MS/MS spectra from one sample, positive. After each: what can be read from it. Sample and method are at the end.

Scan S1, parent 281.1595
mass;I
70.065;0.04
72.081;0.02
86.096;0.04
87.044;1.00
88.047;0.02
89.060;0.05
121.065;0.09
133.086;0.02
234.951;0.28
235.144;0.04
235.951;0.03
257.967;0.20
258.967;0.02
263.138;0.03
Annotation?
Likely formula C12H24O7 ([M+H]+, ion C12H25O7+). Observed at 2.3 min.
Possible structures for C12H24O7 [M+H]+ (probability): CC(=O)OCCOCCOCCOCCOCCO (in silico): 0.11; 1,4,7,10,13,16-hexaoxacyclooctadecan-2-ol, OC1COCCOCCOCCOCCOCCO1: 0.06; other: 0.83

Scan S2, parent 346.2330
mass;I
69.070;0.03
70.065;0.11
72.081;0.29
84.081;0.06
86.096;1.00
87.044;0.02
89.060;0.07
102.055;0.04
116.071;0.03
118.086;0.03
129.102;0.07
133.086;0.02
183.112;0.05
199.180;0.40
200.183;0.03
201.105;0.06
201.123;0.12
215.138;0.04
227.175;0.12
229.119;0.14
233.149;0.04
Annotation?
Fragments: 229.119 C10H17N2O4+, 199.180 C11H23N2O+, 86.096 C5H12N+, 72.081 C4H10N+. Likely formula C16H31N3O5 ([M+H]+, ion C16H32N3O5+). Observed at 1.5 min.

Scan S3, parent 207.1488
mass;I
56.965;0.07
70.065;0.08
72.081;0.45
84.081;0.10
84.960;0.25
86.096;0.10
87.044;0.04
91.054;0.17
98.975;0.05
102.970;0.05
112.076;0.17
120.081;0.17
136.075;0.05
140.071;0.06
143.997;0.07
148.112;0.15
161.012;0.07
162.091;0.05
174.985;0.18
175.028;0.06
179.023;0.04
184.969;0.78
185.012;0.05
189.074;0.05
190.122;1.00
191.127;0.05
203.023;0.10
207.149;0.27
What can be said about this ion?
Peaks explained: 190.122 C12H16NO+, 148.112 C10H14N+, 120.081 C8H10N+, 112.076 C6H10NO+, 91.054 C7H7+, 72.081 C4H10N+. Likely formula C12H18N2O ([M+H]+, ion C12H19N2O+). Class: Benzene and substituted derivatives. Observed at 1.2 min.
Possible structures for C12H18N2O [M+H]+ (probability): N-(4-aminobutyl)-2-phenylacetamide, NCCCCNC(=O)Cc1ccccc1 (in silico): 0.19; other: 0.81

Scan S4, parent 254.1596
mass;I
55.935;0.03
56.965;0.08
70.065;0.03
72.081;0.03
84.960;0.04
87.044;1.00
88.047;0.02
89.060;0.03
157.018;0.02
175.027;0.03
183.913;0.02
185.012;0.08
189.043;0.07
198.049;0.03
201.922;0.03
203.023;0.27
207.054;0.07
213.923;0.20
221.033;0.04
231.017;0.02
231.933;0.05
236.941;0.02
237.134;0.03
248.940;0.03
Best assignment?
Likely formula C10H20O6 ([M+NH4]+, ion C10H24NO6+). Observed at 1.7 min.
Possible structures for C10H20O6 [M+NH4]+ (probability): 2-[2-[2-(2-hydroxyethoxy)ethoxy]ethoxy]ethyl acetate, CC(=O)OCCOCCOCCOCCO (in silico): 0.16; 1,4,7,10,13-pentaoxacyclopentadecan-2-ol, OC1COCCOCCOCCOCCO1: 0.04; other: 0.80

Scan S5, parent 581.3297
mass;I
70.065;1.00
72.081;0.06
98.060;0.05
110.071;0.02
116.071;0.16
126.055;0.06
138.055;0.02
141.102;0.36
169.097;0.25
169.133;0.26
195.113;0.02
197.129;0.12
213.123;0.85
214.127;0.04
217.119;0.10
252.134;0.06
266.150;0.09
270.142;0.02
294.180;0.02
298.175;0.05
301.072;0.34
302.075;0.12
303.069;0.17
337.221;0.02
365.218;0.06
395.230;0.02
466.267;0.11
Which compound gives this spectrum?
Assigned ions: 213.123 C10H17N2O3+, 141.102 C7H13N2O+, 70.065 C4H8N+. Likely formula C27H44N6O8 ([M+H]+, ion C27H45N6O8+). Observed at 2.2 min.
Possible structures for C27H44N6O8 [M+H]+ (probability): CC(N)C(=O)N1CCCC1C(=O)N1CCCC1C(=O)NC(C(=O)NC(C(=O)N1CCCC1C(=O)O)C(C)O)C(C)C (in silico): 0.15; other: 0.85

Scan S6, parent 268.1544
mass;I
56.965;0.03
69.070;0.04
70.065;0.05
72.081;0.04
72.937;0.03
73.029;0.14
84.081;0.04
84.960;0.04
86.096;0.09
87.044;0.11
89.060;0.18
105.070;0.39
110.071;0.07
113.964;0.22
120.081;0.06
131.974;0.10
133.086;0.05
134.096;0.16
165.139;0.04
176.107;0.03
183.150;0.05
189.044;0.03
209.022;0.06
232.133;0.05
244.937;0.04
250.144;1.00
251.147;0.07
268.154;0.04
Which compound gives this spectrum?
Peaks explained: 250.144 C14H20NO3+, 134.096 C9H12N+, 105.070 C8H9+, 87.044 C4H7O2+, 86.096 C5H12N+, 73.029 C3H5O2+. Likely formula C14H21NO4 ([M+H]+, ion C14H22NO4+). Observed at 1.6 min.

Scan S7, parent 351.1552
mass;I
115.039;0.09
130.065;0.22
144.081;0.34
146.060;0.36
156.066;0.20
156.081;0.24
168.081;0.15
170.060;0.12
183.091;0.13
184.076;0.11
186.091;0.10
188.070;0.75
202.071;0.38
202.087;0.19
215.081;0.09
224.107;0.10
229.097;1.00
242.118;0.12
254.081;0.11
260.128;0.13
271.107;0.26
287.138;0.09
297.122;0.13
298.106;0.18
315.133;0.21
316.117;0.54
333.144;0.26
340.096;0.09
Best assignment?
Main product ions: 316.117 C17H18NO5+, 229.097 C13H13N2O2+, 202.071 C8H12NO5+, 188.070 C11H10NO2+. Likely formula C17H22N2O6 ([M+H]+, ion C17H23N2O6+). Observed at 1.6 min.

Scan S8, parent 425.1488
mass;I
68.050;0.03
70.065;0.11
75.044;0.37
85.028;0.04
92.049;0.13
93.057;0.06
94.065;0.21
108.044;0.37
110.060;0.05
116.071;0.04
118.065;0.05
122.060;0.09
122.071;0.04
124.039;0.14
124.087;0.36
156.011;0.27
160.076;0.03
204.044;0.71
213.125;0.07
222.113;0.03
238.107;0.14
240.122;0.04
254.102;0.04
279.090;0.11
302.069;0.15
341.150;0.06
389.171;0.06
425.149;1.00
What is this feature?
Assigned ions: 124.087 C6H10N3+, 108.044 C6H6NO+, 75.044 C3H7O2+. Likely formula C18H24N4O6S ([M+H]+, ion C18H25N4O6S+). Observed at 2.0 min.
Possible structures for C18H24N4O6S [M+H]+ (probability): Cc1cc(C)nc(NS(=O)(=O)c2ccc(NC3OC(C)C(O)C(O)C3O)cc2)n1 (in silico): 0.21; other: 0.79

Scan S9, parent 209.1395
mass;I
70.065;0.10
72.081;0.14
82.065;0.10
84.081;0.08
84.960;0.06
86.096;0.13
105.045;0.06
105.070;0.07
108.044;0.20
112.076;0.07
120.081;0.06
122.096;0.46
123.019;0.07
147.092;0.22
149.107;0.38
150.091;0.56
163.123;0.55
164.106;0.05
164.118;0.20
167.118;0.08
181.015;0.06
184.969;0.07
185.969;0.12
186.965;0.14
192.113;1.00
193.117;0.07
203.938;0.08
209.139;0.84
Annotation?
Composition C10H17N4O+; not identified further. Observed at 2.2 min.

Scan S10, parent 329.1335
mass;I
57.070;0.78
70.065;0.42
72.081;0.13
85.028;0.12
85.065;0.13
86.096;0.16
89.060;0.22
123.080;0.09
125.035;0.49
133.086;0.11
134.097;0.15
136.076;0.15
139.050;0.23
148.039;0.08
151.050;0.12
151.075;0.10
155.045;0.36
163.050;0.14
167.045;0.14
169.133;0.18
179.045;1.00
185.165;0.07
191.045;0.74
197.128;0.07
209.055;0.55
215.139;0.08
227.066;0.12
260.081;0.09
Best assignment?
Main product ions: 209.055 C9H9N2O4+, 179.045 C8H7N2O3+, 155.045 C6H7N2O3+, 125.035 C5H5N2O2+, 70.065 C4H8N+, 57.070 C4H9+. Likely formula C14H20N2O7 ([M+H]+, ion C14H21N2O7+). Observed at 2.4 min.

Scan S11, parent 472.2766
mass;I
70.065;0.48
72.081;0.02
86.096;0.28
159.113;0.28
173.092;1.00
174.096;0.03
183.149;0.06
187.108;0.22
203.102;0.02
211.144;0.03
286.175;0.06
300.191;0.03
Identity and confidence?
Fragment formulas: 173.092 C7H13N2O3+, 70.065 C4H8N+. Likely formula C21H37N5O7 ([M+H]+, ion C21H38N5O7+). Observed at 2.5 min.

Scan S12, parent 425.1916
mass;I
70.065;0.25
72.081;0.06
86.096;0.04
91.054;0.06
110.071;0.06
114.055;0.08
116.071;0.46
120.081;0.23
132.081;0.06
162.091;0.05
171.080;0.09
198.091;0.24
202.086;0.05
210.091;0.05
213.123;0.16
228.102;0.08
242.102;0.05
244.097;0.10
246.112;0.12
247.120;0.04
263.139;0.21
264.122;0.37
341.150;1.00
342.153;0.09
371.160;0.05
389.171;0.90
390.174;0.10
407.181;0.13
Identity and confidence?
Main product ions: 389.171 C20H25N2O6+, 341.150 C19H21N2O4+, 116.071 C5H10NO2+. Likely formula C20H28N2O8 ([M+H]+, ion C20H29N2O8+). Observed at 2.3 min.
Possible structures for C20H28N2O8 [M+H]+ (probability): O=C(CNC(Cc1ccccc1)C(=O)N1CCCC1C(=O)O)C(O)C(O)C(O)CO (in silico): 0.13; O=C(O)C1CCCN1C(=O)C(Cc1ccccc1)NCC1(O)OC(CO)C(O)C1O (in silico): 0.04; other: 0.83

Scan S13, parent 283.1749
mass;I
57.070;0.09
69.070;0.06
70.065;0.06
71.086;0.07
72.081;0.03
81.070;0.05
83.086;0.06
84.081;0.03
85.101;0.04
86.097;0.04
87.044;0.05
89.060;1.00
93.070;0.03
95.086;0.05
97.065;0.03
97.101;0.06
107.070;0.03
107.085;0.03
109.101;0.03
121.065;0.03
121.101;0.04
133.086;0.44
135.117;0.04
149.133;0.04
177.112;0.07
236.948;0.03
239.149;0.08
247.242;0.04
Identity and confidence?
Fragments: 89.060 C4H9O2+, 57.070 C4H9+. Composition C12H27O7+; not identified further. Observed at 1.9 min.

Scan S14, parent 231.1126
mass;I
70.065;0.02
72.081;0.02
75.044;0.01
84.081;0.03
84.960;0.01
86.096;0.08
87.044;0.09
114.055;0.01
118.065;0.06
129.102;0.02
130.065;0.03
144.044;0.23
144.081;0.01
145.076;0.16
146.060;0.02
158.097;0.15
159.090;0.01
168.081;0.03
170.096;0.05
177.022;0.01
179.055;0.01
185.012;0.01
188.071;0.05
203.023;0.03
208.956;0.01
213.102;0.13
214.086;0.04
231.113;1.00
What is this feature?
Likely formula C13H14N2O2 ([M+H]+, ion C13H15N2O2+). Observed at 2.2 min.

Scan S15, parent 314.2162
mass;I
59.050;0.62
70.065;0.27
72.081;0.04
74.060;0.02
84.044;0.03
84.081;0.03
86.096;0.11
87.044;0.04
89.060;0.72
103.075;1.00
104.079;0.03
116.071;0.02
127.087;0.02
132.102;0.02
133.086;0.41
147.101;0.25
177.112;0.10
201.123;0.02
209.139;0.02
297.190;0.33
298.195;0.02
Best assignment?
Fragment formulas: 297.190 C13H29O7+, 147.101 C7H15O3+, 103.075 C5H11O2+, 89.060 C4H9O2+, 59.050 C3H7O+. Composition C13H32NO7+; not identified further. Observed at 2.3 min.

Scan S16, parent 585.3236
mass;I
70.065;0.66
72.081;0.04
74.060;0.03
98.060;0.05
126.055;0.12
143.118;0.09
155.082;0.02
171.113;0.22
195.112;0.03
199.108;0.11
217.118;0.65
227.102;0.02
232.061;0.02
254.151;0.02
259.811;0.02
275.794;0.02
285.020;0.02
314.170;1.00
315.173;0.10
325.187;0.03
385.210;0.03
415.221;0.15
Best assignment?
Fragment formulas: 314.170 C14H24N3O5+, 217.118 C9H17N2O4+, 171.113 C8H15N2O2+, 70.065 C4H8N+. Likely formula C26H44N6O9 ([M+H]+, ion C26H45N6O9+). Class: Polypeptides. Observed at 1.9 min.

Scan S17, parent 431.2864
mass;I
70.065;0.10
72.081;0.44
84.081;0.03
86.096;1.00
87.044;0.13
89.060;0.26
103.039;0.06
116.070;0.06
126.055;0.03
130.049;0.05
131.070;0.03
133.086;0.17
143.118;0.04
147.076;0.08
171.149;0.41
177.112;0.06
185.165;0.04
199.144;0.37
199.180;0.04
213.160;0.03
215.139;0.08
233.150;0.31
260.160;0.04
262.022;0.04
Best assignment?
Main product ions: 86.096 C5H12N+, 72.081 C4H10N+. Likely formula C20H38N4O6 ([M+H]+, ion C20H39N4O6+). Observed at 2.2 min.

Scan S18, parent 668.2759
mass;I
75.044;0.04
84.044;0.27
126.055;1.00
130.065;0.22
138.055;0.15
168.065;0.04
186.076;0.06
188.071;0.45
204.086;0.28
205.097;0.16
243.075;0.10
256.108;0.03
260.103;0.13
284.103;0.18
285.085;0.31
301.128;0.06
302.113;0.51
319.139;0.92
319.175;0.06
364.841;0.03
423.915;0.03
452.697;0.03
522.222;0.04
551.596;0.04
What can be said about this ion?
Peaks explained: 302.113 C15H16N3O4+, 188.071 C11H10NO2+, 126.055 C6H8NO2+. Likely formula C29H41N5O13 ([M+H]+, ion C29H42N5O13+). Observed at 1.8 min.

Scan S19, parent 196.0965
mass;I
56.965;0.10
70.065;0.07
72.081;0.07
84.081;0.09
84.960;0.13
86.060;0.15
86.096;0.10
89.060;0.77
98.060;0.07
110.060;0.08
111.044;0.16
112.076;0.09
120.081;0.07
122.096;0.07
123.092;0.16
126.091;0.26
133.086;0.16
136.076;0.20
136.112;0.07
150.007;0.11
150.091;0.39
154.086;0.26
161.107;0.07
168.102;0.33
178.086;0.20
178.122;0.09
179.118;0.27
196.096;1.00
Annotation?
Fragment formulas: 150.091 C9H12NO+, 89.060 C4H9O2+. Composition C10H14NO3+; not identified further. Observed at 1.2 min.

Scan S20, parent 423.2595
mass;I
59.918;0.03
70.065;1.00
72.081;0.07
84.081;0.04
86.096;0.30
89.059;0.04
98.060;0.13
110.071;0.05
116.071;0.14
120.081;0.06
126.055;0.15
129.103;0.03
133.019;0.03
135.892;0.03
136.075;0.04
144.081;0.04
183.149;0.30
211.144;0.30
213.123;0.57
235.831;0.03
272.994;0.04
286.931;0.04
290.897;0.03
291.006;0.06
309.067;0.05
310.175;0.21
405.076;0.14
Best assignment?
Likely formula C21H34N4O5 ([M+H]+, ion C21H35N4O5+). Observed at 1.7 min.
Possible structures for C21H34N4O5 [M+H]+ (probability): CC(C)CC(N)C(=O)N1CCCC1C(=O)N1CCCC1C(=O)N1CCCC1C(=O)O (in silico): 0.12; CCC(C)C(N)C(=O)N1CCCC1C(=O)N1CCCC1C(=O)N1CCCC1C(=O)O (in silico): 0.09; other: 0.79

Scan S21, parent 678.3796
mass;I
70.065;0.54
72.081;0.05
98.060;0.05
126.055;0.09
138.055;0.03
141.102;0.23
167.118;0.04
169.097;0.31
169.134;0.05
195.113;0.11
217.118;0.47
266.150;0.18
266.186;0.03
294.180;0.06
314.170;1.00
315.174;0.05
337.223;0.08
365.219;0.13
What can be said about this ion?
Main product ions: 314.170 C14H24N3O5+, 217.118 C9H17N2O4+, 70.065 C4H8N+. Likely formula C32H51N7O9 ([M+H]+, ion C32H52N7O9+). Observed at 2.4 min.
Possible structures for C32H51N7O9 [M+H]+ (probability): CC(N)C(=O)N1CCCC1C(=O)N1CCCC1C(=O)NC(C(=O)N1CCCC1C(=O)N1CCCC1C(=O)NC(C(=O)O)C(C)O)C(C)C (in silico): 0.17; other: 0.83

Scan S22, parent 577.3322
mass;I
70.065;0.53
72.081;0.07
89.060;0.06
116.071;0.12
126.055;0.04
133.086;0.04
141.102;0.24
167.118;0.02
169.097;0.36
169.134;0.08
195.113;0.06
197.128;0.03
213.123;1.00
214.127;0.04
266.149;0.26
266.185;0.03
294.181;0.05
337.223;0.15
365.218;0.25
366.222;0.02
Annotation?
Peaks explained: 213.123 C10H17N2O3+, 169.097 C8H13N2O2+, 70.065 C4H8N+. Likely formula C28H44N6O7 ([M+H]+, ion C28H45N6O7+). Observed at 2.3 min.
Possible structures for C28H44N6O7 [M+H]+ (probability): CC(N)C(=O)N1CCCC1C(=O)N1CCCC1C(=O)NC(C(=O)N1CCCC1C(=O)N1CCCC1C(=O)O)C(C)C (in silico): 0.19; other: 0.81

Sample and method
Species: Homo sapiens
Mass spectrometer: Q Exactive
Study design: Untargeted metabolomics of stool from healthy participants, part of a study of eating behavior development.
Extract: ethanol-water (9:1)
Clinical group: healthy
Material: stool
Method: C18 RP-UHPLC, Q Exactive, positive mode
Study: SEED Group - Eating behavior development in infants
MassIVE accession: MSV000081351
